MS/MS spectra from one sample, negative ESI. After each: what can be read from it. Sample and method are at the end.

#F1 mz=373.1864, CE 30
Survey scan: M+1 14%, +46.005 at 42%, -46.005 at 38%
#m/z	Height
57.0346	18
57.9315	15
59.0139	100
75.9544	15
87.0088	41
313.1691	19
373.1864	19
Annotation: Composition C18H29O8-; not identified further. Confidence 0.98. tR 7.9 min.
Assigned peaks: 373.1864: C18H29O8- precursor | 87.0088: C3H3O3- | 59.0139: C2H3O2- | 57.0346: C3H5O-

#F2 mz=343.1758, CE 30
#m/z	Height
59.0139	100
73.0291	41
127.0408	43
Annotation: Composition C17H27O7-; not identified further. Confidence 0.98. tR 7.8 min.
Assigned peaks: 127.0408: C6H7O3- | 73.0291: C3H5O2- | 59.0139: C2H3O2-

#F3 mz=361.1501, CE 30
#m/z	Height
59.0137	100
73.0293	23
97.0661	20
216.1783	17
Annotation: Composition C16H25O9-; not identified further. Confidence 0.92. tR 7.9 min.
Assigned peaks: 97.0661: C6H9O- | 73.0293: C3H5O2- | 59.0137: C2H3O2-

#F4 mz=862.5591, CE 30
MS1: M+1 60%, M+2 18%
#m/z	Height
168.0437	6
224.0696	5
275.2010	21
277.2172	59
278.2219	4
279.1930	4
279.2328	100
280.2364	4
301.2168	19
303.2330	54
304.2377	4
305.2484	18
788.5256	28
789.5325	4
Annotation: Fragments are those of a phosphatidylcholine. Mass fits PC 38:7, C46H78NO8P, as [M+CH3COO]-. tR 7.8 min.
Assigned peaks: 788.5256: C45H75NO8P- loss of C3H6O2 | 305.2484: C20H33O2- | 303.2330: C20H31O2- | 301.2168: C20H29O2- | 279.2328: C18H31O2- | 277.2172: C18H29O2- | 275.2010: C18H27O2- | 224.0696: C7H15NO5P- | 168.0437: C4H11NO4P-

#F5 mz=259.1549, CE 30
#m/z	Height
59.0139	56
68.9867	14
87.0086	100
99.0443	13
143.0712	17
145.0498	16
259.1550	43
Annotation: Composition C13H23O5-; not identified further. Confidence 1.00. tR 7.8 min.
Assigned peaks: 259.1550: C13H23O5- precursor | 145.0498: C6H9O4- | 143.0712: C7H11O3- | 99.0443: C5H7O2- | 87.0086: C3H3O3- | 59.0139: C2H3O2-

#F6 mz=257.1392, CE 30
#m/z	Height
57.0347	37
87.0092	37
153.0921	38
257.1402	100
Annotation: Composition C13H21O5-; not identified further. Confidence 0.97. tR 7.8 min.
Assigned peaks: 257.1402: C13H21O5- precursor | 153.0921: C9H13O2- | 87.0092: C3H3O3- | 57.0347: C3H5O-

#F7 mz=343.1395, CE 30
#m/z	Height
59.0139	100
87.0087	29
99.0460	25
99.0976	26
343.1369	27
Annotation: Composition C16H23O8-; not identified further. Confidence 0.97. tR 7.8 min.
Assigned peaks: 343.1369: C16H23O8- precursor | 99.0460: C5H7O2- | 87.0087: C3H3O3- | 59.0139: C2H3O2-

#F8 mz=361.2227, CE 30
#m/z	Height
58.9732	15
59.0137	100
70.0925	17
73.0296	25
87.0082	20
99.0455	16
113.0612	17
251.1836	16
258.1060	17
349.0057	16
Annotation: Composition C18H33O7-; not identified further. Confidence 0.99. tR 7.9 min.
Assigned peaks: 113.0612: C6H9O2- | 99.0455: C5H7O2- | 87.0082: C3H3O3- | 73.0296: C3H5O2- | 59.0137: C2H3O2-

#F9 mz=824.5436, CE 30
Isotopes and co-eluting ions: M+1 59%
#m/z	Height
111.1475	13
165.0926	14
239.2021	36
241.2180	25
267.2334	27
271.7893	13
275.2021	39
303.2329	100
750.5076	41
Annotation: Fragments are those of a phosphatidylcholine. Mass fits PC 35:5, C43H76NO8P, as [M+CH3COO]-. tR 7.8 min.
Assigned peaks: 750.5076: C42H73NO8P- loss of C3H6O2 | 303.2329: C20H31O2- | 275.2021: C18H27O2- | 267.2334: C17H31O2- | 241.2180: C15H29O2- | 239.2021: C15H27O2- | 165.0926: C10H13O2-

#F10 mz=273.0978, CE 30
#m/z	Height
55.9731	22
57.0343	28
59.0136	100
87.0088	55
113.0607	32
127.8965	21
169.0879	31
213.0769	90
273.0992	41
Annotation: Composition C12H17O7-; not identified further. Confidence 0.99. tR 7.9 min.
Assigned peaks: 273.0992: C12H17O7- precursor | 213.0769: C10H13O5- loss of C2H4O2 | 169.0879: C9H13O3- | 113.0607: C6H9O2- | 87.0088: C3H3O3- | 59.0136: C2H3O2- | 57.0343: C3H5O-

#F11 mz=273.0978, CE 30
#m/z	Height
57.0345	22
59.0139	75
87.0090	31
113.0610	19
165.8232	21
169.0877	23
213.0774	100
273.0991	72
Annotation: Composition C12H17O7-; not identified further. Confidence 0.99. tR 7.8 min.
Assigned peaks: 273.0991: C12H17O7- precursor | 213.0774: C10H13O5- loss of C2H4O2 | 169.0877: C9H13O3- | 113.0610: C6H9O2- | 87.0090: C3H3O3- | 59.0139: C2H3O2- | 57.0345: C3H5O-

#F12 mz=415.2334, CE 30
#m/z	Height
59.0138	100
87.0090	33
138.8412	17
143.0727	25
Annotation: Composition C21H35O8-; not identified further. Confidence 0.98. tR 7.9 min.
Assigned peaks: 87.0090: C3H3O3- | 59.0138: C2H3O2-

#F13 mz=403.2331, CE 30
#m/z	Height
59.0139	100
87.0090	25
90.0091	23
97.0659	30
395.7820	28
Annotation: Composition C20H35O8-; not identified further. Confidence 0.94. tR 7.9 min.
Assigned peaks: 97.0659: C6H9O- | 87.0090: C3H3O3- | 59.0139: C2H3O2-

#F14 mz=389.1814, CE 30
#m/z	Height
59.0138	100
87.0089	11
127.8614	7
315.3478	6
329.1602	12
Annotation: Composition C18H29O9-; not identified further. Confidence 0.97. tR 7.8 min.
Assigned peaks: 329.1602: C16H25O7- loss of C2H4O2 | 87.0089: C3H3O3- | 59.0138: C2H3O2-

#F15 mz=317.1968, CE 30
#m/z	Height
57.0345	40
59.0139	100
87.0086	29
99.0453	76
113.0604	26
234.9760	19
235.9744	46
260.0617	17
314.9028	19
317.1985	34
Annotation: Composition C16H29O6-; not identified further. Confidence 0.98. tR 7.9 min.
Assigned peaks: 317.1985: C16H29O6- precursor | 113.0604: C6H9O2- | 99.0453: C5H7O2- | 87.0086: C3H3O3- | 59.0139: C2H3O2- | 57.0345: C3H5O-

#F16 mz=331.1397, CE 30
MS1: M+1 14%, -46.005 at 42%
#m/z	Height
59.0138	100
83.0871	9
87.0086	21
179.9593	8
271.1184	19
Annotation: Composition C15H23O8-; not identified further. Confidence 0.99. tR 7.8 min.
Assigned peaks: 271.1184: C13H19O6- loss of C2H4O2 | 87.0086: C3H3O3- | 83.0871: C6H11- | 59.0138: C2H3O2-

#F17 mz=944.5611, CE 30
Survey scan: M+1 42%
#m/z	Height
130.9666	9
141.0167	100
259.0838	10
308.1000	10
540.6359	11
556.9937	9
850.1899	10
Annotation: Unknown. tR 7.8 min.

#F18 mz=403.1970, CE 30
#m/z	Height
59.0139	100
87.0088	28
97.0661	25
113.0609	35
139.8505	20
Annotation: Composition C19H31O9-; not identified further. Confidence 0.91. tR 7.9 min.
Assigned peaks: 113.0609: C6H9O2- | 97.0661: C6H9O- | 87.0088: C3H3O3- | 59.0139: C2H3O2-

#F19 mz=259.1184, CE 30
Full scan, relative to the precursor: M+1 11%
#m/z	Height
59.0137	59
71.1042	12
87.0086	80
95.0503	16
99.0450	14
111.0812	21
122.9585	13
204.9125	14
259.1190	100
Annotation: Composition C12H19O6-; not identified further. Confidence 1.00. tR 7.9 min.
Assigned peaks: 259.1190: C12H19O6- precursor | 111.0812: C7H11O- | 99.0450: C5H7O2- | 95.0503: C6H7O- | 87.0086: C3H3O3- | 59.0137: C2H3O2-

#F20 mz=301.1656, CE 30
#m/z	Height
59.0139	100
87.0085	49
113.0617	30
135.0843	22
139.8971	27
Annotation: Composition C15H25O6-; not identified further. Confidence 0.95. tR 7.9 min.
Assigned peaks: 113.0617: C6H9O2- | 87.0085: C3H3O3- | 59.0139: C2H3O2-

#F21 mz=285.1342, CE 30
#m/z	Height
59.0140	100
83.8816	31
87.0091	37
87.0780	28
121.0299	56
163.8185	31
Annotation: Composition C14H21O6-; not identified further. Confidence 0.99. tR 7.8 min.
Assigned peaks: 121.0299: C7H5O2- | 87.0091: C3H3O3- | 59.0140: C2H3O2-

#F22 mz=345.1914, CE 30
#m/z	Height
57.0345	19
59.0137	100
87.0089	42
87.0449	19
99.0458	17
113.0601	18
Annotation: Composition C17H29O7-; not identified further. Confidence 0.98. tR 7.9 min.
Assigned peaks: 113.0601: C6H9O2- | 99.0458: C5H7O2- | 87.0449: C4H7O2- | 87.0089: C3H3O3- | 59.0137: C2H3O2- | 57.0345: C3H5O-

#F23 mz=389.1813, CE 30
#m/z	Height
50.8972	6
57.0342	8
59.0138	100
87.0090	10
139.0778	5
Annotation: Composition C18H29O9-; not identified further. Confidence 0.99. tR 7.9 min.
Assigned peaks: 87.0090: C3H3O3- | 59.0138: C2H3O2- | 57.0342: C3H5O-

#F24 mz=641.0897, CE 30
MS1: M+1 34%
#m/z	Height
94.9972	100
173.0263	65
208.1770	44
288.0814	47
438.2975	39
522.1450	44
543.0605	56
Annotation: Unknown. tR 7.9 min.

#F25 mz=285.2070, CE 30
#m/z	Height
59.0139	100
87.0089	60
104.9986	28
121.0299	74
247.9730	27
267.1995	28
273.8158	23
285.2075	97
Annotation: Composition C16H29O4-; not identified further. Confidence 1.00. tR 7.9 min.
Assigned peaks: 285.2075: C16H29O4- precursor | 121.0299: C7H5O2- | 87.0089: C3H3O3- | 59.0139: C2H3O2-

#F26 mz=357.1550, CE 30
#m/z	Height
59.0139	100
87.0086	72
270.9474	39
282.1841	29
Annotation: Composition C17H25O8-; not identified further. Confidence 0.90. tR 7.9 min.
Assigned peaks: 87.0086: C3H3O3- | 59.0139: C2H3O2-

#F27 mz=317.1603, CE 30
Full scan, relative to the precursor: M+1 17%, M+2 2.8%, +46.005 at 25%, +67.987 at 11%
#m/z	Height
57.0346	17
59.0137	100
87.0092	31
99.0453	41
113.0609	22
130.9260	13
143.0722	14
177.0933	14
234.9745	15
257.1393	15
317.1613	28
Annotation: Composition C15H25O7-; not identified further. Confidence 0.92. tR 7.9 min.
Assigned peaks: 317.1613: C15H25O7- precursor | 257.1393: C13H21O5- loss of C2H4O2 | 143.0722: C7H11O3- | 113.0609: C6H9O2- | 99.0453: C5H7O2- | 87.0092: C3H3O3- | 59.0137: C2H3O2- | 57.0346: C3H5O-

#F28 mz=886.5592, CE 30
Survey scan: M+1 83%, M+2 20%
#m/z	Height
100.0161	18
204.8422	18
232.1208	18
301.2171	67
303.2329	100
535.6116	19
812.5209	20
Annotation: PC 20:4_20:5, C48H78NO8P, [M+CH3COO]-; phosphatidylcholine by its class-specific fragments. tR 7.9 min.
Assigned peaks: 303.2329: C20H31O2- | 301.2171: C20H29O2-

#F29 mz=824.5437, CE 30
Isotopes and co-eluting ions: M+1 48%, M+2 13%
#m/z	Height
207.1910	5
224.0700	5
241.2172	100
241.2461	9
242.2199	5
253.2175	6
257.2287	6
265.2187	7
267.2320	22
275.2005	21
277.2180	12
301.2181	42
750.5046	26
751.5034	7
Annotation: [M+CH3COO]- of PC 35:5, C43H76NO8P (rule-based lipid annotation). tR 7.9 min.
Assigned peaks: 301.2181: C20H29O2- | 277.2180: C18H29O2- | 267.2320: C17H31O2- | 253.2175: C16H29O2- | 241.2172: C15H29O2- | 224.0700: C7H15NO5P-

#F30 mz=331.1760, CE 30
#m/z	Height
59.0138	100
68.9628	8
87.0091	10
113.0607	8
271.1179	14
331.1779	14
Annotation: Composition C16H27O7-; not identified further. Confidence 0.98. tR 7.9 min.
Assigned peaks: 331.1779: C16H27O7- precursor | 271.1179: C13H19O6- loss of C3H8O | 113.0607: C6H9O2- | 87.0091: C3H3O3- | 59.0138: C2H3O2-

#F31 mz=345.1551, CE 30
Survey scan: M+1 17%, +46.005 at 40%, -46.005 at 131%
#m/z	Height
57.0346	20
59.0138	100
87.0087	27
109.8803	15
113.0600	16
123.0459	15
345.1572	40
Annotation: Composition C16H25O8-; not identified further. Confidence 0.97. tR 7.9 min.
Assigned peaks: 345.1572: C16H25O8- precursor | 123.0459: C7H7O2- | 113.0600: C6H9O2- | 87.0087: C3H3O3- | 59.0138: C2H3O2- | 57.0346: C3H5O-

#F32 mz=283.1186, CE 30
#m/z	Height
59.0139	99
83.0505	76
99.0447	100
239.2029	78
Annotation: Composition C14H19O6-; not identified further. Confidence 0.92. tR 7.8 min.
Assigned peaks: 99.0447: C5H7O2- | 83.0505: C5H7O- | 59.0139: C2H3O2-

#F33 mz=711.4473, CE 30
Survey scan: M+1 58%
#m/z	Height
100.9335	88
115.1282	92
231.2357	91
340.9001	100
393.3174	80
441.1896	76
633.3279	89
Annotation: No confident match or formula. tR 7.9 min.

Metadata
Species: Caenorhabditis elegans
MS platform: Thermo Orbitrap ID-X Tribrid
Study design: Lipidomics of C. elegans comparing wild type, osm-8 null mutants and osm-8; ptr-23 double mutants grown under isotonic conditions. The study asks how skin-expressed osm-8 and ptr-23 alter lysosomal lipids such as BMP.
This injection: medium: NGM plates with OP50, 51 mM NaCl; material: whole worms (day 1 adults); method: negative mode lipidomics, C18; time: day 1 adult; genotype: osm-8(dr170) mutant
Dataset: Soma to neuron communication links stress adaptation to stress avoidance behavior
